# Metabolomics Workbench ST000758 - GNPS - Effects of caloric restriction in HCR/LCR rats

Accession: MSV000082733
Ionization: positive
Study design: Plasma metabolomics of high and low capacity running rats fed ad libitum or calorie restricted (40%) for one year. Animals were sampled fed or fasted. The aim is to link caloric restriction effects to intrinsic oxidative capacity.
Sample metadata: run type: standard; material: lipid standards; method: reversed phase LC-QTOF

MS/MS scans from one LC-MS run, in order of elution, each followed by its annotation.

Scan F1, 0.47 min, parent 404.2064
dominant [>50%]: 105.071 [C8H9+] 121.065 [C8H9O+] 387.180 [C22H27O6+ (NH3 lost)]. major [15-50%]: 267.123 [C14H19O5+] 404.207 [precursor]. minor [4-15%]: 69.035 93.071 [C7H9+] 129.055 [C6H9O3+] 147.065 [C6H11O4+] 281.102 [C14H17O6+] 369.169 [C22H25O5+ (H2O + NH3 lost)]. trace [<4%]: 83.050 111.044 119.049.
ID: Likely formula C22H26O6 ([M+NH4]+, ion C22H30NO6+). Confidence 0.99.
Ranked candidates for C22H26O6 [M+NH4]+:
Cc1ccc(C2OC3COC(c4ccc(C)cc4)OC3C(C(O)CO)O2)cc1 0.47
Cc1cccc(C2OC3COC(c4cccc(C)c4)OC3C(C(O)CO)O2)c1 0.06
Cc1ccccc1C1OC2COC(c3ccccc3C)OC2C(C(O)CO)O1 0.05
Cc1ccc(C2OCC(C3OC(c4ccc(C)cc4)OC3C(O)CO)O2)cc1 0.04
something else 0.38

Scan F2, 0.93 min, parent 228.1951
dominant [>50%]: 175.148 [C13H19+ (2 H2O + NH3 lost)] 228.196 [precursor]. major [15-50%]: 55.057 67.058 79.054 [C6H7+] 83.086 [C6H11+] 93.070 [C7H9+] 95.086 [C7H11+] 109.103 149.063 193.156 211.168 [C13H23O2+ (NH3 lost)]. minor [4-15%]: 81.071 137.093.
ID: The ion is C13H26NO2+. Confidence 1.00.

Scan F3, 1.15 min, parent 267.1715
dominant [>50%]: 98.985 [H4O4P+]. major [15-50%]: 155.048 [C4H12O4P+] 211.110 [C8H20O4P+ from *OP(=O)(OCCCC)OCCCC] 267.170 [precursor]. minor [4-15%]: 80.975 [H2O3P+] 164.954. trace [<4%]: 57.073 81.069 146.916 182.963 192.959 203.110 249.181 250.208.
ID: Tributyl phosphate, CCCCOP(=O)(OCCCC)OCCCC; C12H27O4P, [M+H]+. No standard was run. Confidence 0.91.
Ranked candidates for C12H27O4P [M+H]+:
Tributyl phosphate, CCCCOP(=O)(OCCCC)OCCCC 0.91
something else 0.09

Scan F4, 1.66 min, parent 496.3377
dominant [>50%]: 496.342 [precursor]. major [15-50%]: 184.072 [C5H15NO4P+] 283.175 478.332 [C24H49NO6P+ (H2O lost)]. minor [4-15%]: 479.386. trace [<4%]: 86.099 89.062 104.107 [C5H14NO+] 124.998 133.085 177.114 313.269 478.311 479.354.
ID: Fragments are those of a lysophosphatidylcholine. Mass fits LPC 16:0, C24H50NO7P, as [M+H]+. The spectrum gives chain length, not branching or attachment site.

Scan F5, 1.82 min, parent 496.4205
dominant [>50%]: 283.174 [C12H27O7+] 496.419 [precursor]. minor [4-15%]: 89.060 133.085 177.112 184.072 479.377 479.397 [C26H55O7+ (NH3 lost)] 479.409 494.852. trace [<4%]: 104.110 216.945 419.354 479.484.
ID: Likely formula C26H54O7 ([M+NH4]+, ion C26H58NO7+). Confidence 0.94.
Ranked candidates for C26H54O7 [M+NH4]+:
3,6,9,12,15,18-Hexaoxadotriacontan-1-ol, CCCCCCCCCCCCCCOCCOCCOCCOCCOCCOCCO 0.30
CCCCCCCCCCCCC(C)OCCOCCOCCOCCOCCOCCO (in silico) 0.07
something else 0.63

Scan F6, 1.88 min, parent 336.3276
dominant [>50%]: 319.300 [C22H39O+ (NH3 lost)] 336.326 [precursor]. major [15-50%]: 301.289 [C22H37+ (H2O + NH3 lost)]. minor [4-15%]: 59.063 95.087 [C7H11+]. trace [<4%]: 55.057 81.071 83.087 109.102 [C8H13+] 123.116 [C9H15+] 133.100 135.118 [C10H15+] 151.101 319.222.
ID: The ion is C22H42NO+. Confidence 0.92.

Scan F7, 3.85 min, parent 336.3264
dominant [>50%]: 319.300 [C22H39O+ (NH3 lost)] 336.326 [precursor]. minor [4-15%]: 81.071 95.087 [C7H11+] 301.290 [C22H37+ (H2O + NH3 lost)]. trace [<4%]: 55.057 69.071 83.087 97.102 [C7H13+] 109.101 [C8H13+] 121.102 [C9H13+] 123.118 [C9H15+] 133.101 [C10H13+] 135.117 [C10H15+].
ID: The ion is C22H42NO+. Confidence 0.99.

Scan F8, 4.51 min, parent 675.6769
dominant [>50%]: 338.341 [C22H44NO+]. major [15-50%]: 675.673 [precursor]. minor [4-15%]: 303.304 [C22H39+] 321.314 [C22H41O+]. trace [<4%]: 337.262.
ID: The ion is C44H87N2O2+. Likely class: Fatty Acyls. Confidence 0.98.

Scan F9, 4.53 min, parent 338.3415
dominant [>50%]: 338.343 [precursor]. major [15-50%]: 303.305 [C22H39+ (H2O + NH3 lost)] 321.317 [C22H41O+ (NH3 lost)]. minor [4-15%]: 55.057 57.073 69.072 81.072 83.087 95.087 [C7H11+] 97.102 121.101 [C9H13+] 135.117 [C10H15+] 149.133 [C11H17+] 163.148 [C12H19+].
ID: The ion is C22H44NO+. Likely class: Fatty Acyls. Confidence 1.00.

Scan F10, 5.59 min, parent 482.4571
dominant [>50%]: 264.270 [C18H34N+] 464.445 [C30H58NO2+ (H2O lost)]. major [15-50%]: 283.173 446.442. minor [4-15%]: 89.063 133.088 252.269 [C17H34N+] 282.281 [C18H36NO+] 283.051 464.412 465.140 465.372. trace [<4%]: 82.065 252.280.
ID: Cer 18:1;O2/12:0, C30H59NO3, [M+H]+; ceramide by its class-specific fragments. Double-bond positions are not determined.

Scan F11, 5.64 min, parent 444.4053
dominant [>50%]: 185.117 [C10H17O3+] 427.378 [C26H51O4+ (NH3 lost)]. major [15-50%]: 203.127 [C10H19O4+] 315.251 444.402 [precursor]. minor [4-15%]: 121.101 [C9H13+] 139.113 297.240. trace [<4%]: 57.074 71.087 97.103 149.097 167.109 279.222.
ID: Likely formula C26H50O4 ([M+NH4]+, ion C26H54NO4+). Likely class: Fatty Acyls. Confidence 1.00.
Ranked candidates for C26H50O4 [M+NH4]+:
Dioctyl sebacate, CCCCCCCCOC(=O)CCCCCCCCC(=O)OCCCCCCCC 0.30
bis (2ethylhexyl) sebacate, CCCCC(CC)COC(=O)CCCCCCCCC(=O)OCC(CC)CCCC 0.09
bis(6-methylheptyl) decanedioate, CC(C)CCCCCOC(=O)CCCCCCCCC(=O)OCCCCCC(C)C 0.07
something else 0.54

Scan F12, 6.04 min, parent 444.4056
dominant [>50%]: 185.116 [C10H17O3+] 427.377 [C26H51O4+ (NH3 lost)]. major [15-50%]: 203.127 [C10H19O4+] 315.252 [C18H35O4+] 444.402 [precursor]. minor [4-15%]: 121.101 [C9H13+] 139.112 [C9H15O+] 297.241 427.305. trace [<4%]: 57.072 71.087 175.917 235.974 315.178.
ID: The ion is C26H54NO4+. Likely class: Fatty Acyls. Confidence 1.00.

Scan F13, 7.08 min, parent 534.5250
dominant [>50%]: 264.268 [C18H34N+] 534.522 [precursor]. minor [4-15%]: 252.266 282.277 516.514 [C35H66NO+ (H2O lost)]. trace [<4%]: 270.274 397.029 504.512 [C34H66NO+ (CH2O lost)] 517.414.
ID: The ion is C35H68NO2+. Likely class: Sphingolipids. Confidence 1.00.

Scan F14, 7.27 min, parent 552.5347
dominant [>50%]: 264.270 [C18H34N+] 534.525 [C35H68NO2+ (H2O lost)]. major [15-50%]: 552.535 [precursor]. minor [4-15%]: 252.269 [C17H34N+] 282.280 [C18H36NO+] 516.514 [C35H66NO+ (2 H2O lost)]. trace [<4%]: 270.279 504.514 532.813.
ID: Fragments are those of a ceramide. Mass fits Cer 18:1;O2/17:0, C35H69NO3, as [M+H]+. Double-bond positions are not determined.

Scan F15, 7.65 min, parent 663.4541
dominant [>50%]: 663.453 [precursor]. major [15-50%]: 495.266 [C30H40O4P+] 551.328 [C34H48O4P+] 607.391 [C38H56O4P+ (C4H8 lost)]. minor [4-15%]: 383.138 439.201 [C26H32O4P+]. trace [<4%]: 327.078 661.317.
ID: [M+H]+ of Tris(2,4-di-tert-butylphenyl)phosphate (C42H63O4P); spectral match. CC(C)(C)c1ccc(OP(=O)(Oc2ccc(C(C)(C)C)cc2C(C)(C)C)Oc2ccc(C(C)(C)C)cc2C(C)(C)C)c(C(C)(C)C)c1 Stereochemistry is not determined.

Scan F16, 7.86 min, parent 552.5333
dominant [>50%]: 264.269 [C18H34N+] 552.531 [precursor]. major [15-50%]: 282.279 [C18H36NO+] 534.525 [C35H68NO2+ (H2O lost)]. minor [4-15%]: 252.267 [C17H34N+] 534.556 535.552. trace [<4%]: 79.058 82.065 371.096 517.493 517.713 534.482.
ID: Lipid: Cer 18:1;O2/17:0 (C35H69NO3, [M+H]+). Double-bond positions are not determined.

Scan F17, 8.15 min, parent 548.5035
dominant [>50%]: 149.060 [C9H9O2+] 419.352 [C27H47O3+] 475.415 [C31H55O3+ (C4H11N lost)] 548.504 [precursor]. major [15-50%]: 107.050 167.071 [C9H11O3+] 531.478 [C35H63O3+ (NH3 lost)]. minor [4-15%]: 163.111 [C11H15O+] 205.122 [C13H17O2+] 219.175 [C15H23O+]. trace [<4%]: 121.065 473.895.
ID: The ion is C35H66NO3+. Likely class: Fatty Acyls. Confidence 1.00.

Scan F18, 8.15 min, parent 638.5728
dominant [>50%]: 603.532 [C39H71O4+ (H2O + NH3 lost)]. major [15-50%]: 339.290 [C21H39O3+]. minor [4-15%]: 339.302 341.301 638.566 [precursor]. trace [<4%]: 337.268 529.462.
ID: diacylglycerol; DG 18:1_18:1; C39H72O5; [M+NH4]+. Chain lengths come from the fragments; sn-positions and double-bond positions are open.

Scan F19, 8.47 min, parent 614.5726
dominant [>50%]: 579.533 [C37H71O4+ (H2O + NH3 lost)]. major [15-50%]: 327.289 [C20H39O3+]. minor [4-15%]: 313.277 341.304 [C21H41O3+] 614.569 [precursor]. trace [<4%]: 597.374 597.542.
ID: Best ion formula, uncertain: C37H76NO5+.

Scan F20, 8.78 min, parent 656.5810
dominant [>50%]: 439.378 [C27H51O4+] 656.577 [precursor]. major [15-50%]: 383.313 411.345 [C25H47O4+] 495.438. minor [4-15%]: 467.405 523.466 639.433. trace [<4%]: 309.044 355.286 [C21H39O4+] 369.294 549.279 551.505 [C35H67O4+] 579.518.
ID: triacylglycerol; TG 36:0; C39H74O6; [M+NH4]+. Only the total of carbons and double bonds is known.

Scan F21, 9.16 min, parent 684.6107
dominant [>50%]: 467.409 [C29H55O4+] 684.612 [precursor]. major [15-50%]: 411.346 [C25H47O4+] 439.378 [C27H51O4+]. minor [4-15%]: 341.015 383.311 495.439 [C31H59O4+] 523.471 [C33H63O4+] 551.505 [C35H67O4+]. trace [<4%]: 183.175 221.081 355.075 429.096 551.518.
ID: Lipid: TG 38:0 (C41H78O6, [M+NH4]+). Only the total of carbons and double bonds is known.

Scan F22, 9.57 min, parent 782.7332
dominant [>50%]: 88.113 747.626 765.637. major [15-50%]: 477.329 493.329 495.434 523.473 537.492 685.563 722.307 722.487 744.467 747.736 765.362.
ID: Unassigned.

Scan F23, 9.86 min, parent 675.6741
dominant [>50%]: 658.648 [C44H84NO2+ (NH3 lost)]. major [15-50%]: 338.342 [C22H44NO+] 675.673 [precursor]. minor [4-15%]: 321.315 [C22H41O+] 640.625. trace [<4%]: 303.305 360.352.
ID: Level 4: C44H87N2O2+.

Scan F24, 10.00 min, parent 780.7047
dominant [>50%]: 780.703 [precursor]. major [15-50%]: 509.457 [C32H61O4+] 521.455 [C33H61O4+] 535.470 [C34H63O4+] 745.626. minor [4-15%]: 507.442 [C32H59O4+] 523.470 [C33H63O4+] 537.489 [C34H65O4+] 549.485 [C35H65O4+] 763.626. trace [<4%]: 475.334 481.421 493.338 495.438.
ID: Level 3: TG 45:1 | C48H90O6 | [M+NH4]+. Sum composition; the individual chains are not resolved.

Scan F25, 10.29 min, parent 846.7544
dominant [>50%]: 846.748 [precursor]. major [15-50%]: 549.486 [C35H65O4+] 575.501 [C37H67O4+]. minor [4-15%]: 547.468. trace [<4%]: 313.274 [C19H37O3+] 339.283 561.491 [C36H65O4+] 573.482 573.501 786.460 829.636 829.672 829.702 829.760.
ID: [M+NH4]+ of TG 50:3, C53H96O6 (rule-based lipid annotation). Sum composition; the individual chains are not resolved.

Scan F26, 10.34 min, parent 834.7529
dominant [>50%]: 834.754 [precursor]. major [15-50%]: 563.502 [C36H67O4+]. minor [4-15%]: 535.472 [C34H63O4+] 549.487 [C35H65O4+] 561.485 [C36H65O4+] 575.500 [C37H67O4+] 577.521 [C37H69O4+]. trace [<4%]: 537.484 547.473 [C35H63O4+] 589.520 [C38H69O4+] 715.457 774.509 799.821 817.730 [C52H97O6+ (NH3 lost)].
ID: Lipid: TG 49:2 (C52H96O6, [M+NH4]+).

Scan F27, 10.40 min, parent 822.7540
dominant [>50%]: 822.754 [precursor]. major [15-50%]: 549.486 [C35H65O4+] 551.504 [C35H67O4+]. minor [4-15%]: 523.469 563.504 [C36H67O4+] 577.517 [C37H69O4+]. trace [<4%]: 313.271 521.454 [C33H61O4+] 535.476 537.488 [C34H65O4+] 565.525 579.531 605.564 805.727.
ID: Lipid: TG 48:1 (C51H96O6, [M+NH4]+).

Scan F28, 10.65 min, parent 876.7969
dominant [>50%]: 876.801 [precursor]. major [15-50%]: 577.519 [C37H69O4+] 603.535 [C39H71O4+]. trace [<4%]: 265.251 549.487 575.500 579.535 591.528 605.545 859.777 873.970.
ID: Lipid: TG 52:2 (C55H102O6, [M+NH4]+).

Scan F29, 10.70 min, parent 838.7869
dominant [>50%]: 838.784 [precursor]. major [15-50%]: 551.501 [C35H67O4+] 565.516 [C36H69O4+] 579.534 [C37H71O4+]. minor [4-15%]: 537.488 [C34H65O4+] 761.505 773.541 791.551. trace [<4%]: 509.445 521.258 523.468 579.576 593.547 [C38H73O4+] 607.569.
ID: Lipid: TG 49:0 (C52H100O6, [M+NH4]+).

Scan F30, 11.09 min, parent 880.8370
dominant [>50%]: 593.550 [C38H73O4+] 880.832 [precursor]. major [15-50%]: 579.534 [C37H71O4+]. minor [4-15%]: 607.562. trace [<4%]: 495.444 523.470 551.507 621.579 635.597 [C41H79O4+].
ID: Level 3: TG 52:0 | C55H106O6 | [M+NH4]+.

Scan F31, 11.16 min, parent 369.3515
dominant [>50%]: 369.352 [precursor]. major [15-50%]: 161.132 [C12H17+]. minor [4-15%]: 133.101 [C10H13+] 135.117 [C10H15+] 147.117 [C11H15+] 149.132 [C11H17+] 175.148 [C13H19+] 215.179 [C16H23+] 243.211 [C18H27+] 259.242 [C19H31+]. trace [<4%]: 109.101 [C8H13+] 119.086 [C9H11+] 257.227 [C19H29+] 287.273 [C21H35+ (C6H10 lost)].
ID: The ion is C27H45+. Likely class: Steroids and steroid derivatives. Confidence 1.00.

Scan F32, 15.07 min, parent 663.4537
dominant [>50%]: 663.450 [precursor]. major [15-50%]: 495.265 [C30H40O4P+] 551.328 [C34H48O4P+] 607.392 [C38H56O4P+ (C4H8 lost)]. minor [4-15%]: 439.210 562.402 576.416. trace [<4%]: 102.127 273.169 273.179 327.072 383.136.
ID: C42H63O4P, [M+H]+: Tris(2,4-di-tert-butylphenyl)phosphate or an isomer (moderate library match). CC(C)(C)c1ccc(OP(=O)(Oc2ccc(C(C)(C)C)cc2C(C)(C)C)Oc2ccc(C(C)(C)C)cc2C(C)(C)C)c(C(C)(C)C)c1
